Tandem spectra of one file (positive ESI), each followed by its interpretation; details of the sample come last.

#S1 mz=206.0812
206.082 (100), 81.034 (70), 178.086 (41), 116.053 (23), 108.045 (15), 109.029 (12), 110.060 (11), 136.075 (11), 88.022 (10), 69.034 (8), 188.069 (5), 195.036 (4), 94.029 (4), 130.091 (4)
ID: Composition C11H12NO3+; not identified further. Retention time: 1.7 min.
Candidates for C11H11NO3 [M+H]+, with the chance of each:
- 2-(furan-2-yl)-N-(furan-2-ylmethyl)acetamide, O=C(Cc1ccco1)NCc1ccco1 (0.24)
- something else (0.76)

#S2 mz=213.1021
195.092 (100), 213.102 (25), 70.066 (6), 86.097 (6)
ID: Ion C13H13N2O+, likely [M+H]+ of C13H12N2O; structure open. Retention time: 1.7 min.
Candidates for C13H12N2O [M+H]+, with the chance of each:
- Cordysinin C, CC(O)c1nccc2c1[nH]c1ccccc12 (0.17)
- 2-(9H-beta-Carbolin-1-yl)ethanol, OCCc1nccc2c1[nH]c1ccccc12 (0.05)
- 1-(9H-pyrido[3,4-b]indol-3-yl)ethanol, CC(O)c1cc2c(cn1)[nH]c1ccccc12 (0.03)
- something else (0.75)

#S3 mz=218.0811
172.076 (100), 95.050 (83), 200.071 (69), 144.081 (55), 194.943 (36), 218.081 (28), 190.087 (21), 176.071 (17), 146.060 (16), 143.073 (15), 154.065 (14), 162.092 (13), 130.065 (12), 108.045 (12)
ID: Composition C12H12NO3+; not identified further. Retention time: 1.8 min.

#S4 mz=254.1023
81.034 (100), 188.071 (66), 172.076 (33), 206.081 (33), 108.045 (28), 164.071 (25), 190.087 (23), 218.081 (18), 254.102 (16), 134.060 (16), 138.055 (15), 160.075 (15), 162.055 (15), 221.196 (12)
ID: Ion C12H16NO5+, likely [M+H]+ of C12H15NO5; structure open. Retention time: 1.8 min.
Candidates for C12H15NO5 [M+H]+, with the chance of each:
- O=Cc1ccc2n1CC1(CC(O)C(CO)O1)OC2 (0.27)
- O=Cc1ccc2n1CC1(CC(O)C(O)CO1)OC2 (0.15)
- O=Cc1ccc2n1CC1(CC2)OC(O)C(CO)O1 (0.05)
- something else (0.53)

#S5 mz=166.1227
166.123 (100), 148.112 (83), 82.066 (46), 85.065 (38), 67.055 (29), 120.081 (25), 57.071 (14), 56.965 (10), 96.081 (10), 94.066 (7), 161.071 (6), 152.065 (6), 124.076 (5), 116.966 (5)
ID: Composition C10H16NO+; not identified further. Retention time: 1.8 min.

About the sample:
The study covers: Botrytis cinerea, Bacillus subtilis
Mass spectrometer: Q Exactive HF
Preparation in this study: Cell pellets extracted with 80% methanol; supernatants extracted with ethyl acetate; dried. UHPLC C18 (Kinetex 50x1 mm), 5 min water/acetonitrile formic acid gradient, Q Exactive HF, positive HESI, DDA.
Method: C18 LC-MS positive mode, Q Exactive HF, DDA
Data set: Botrytis-Bacillus - Interaction
MassIVE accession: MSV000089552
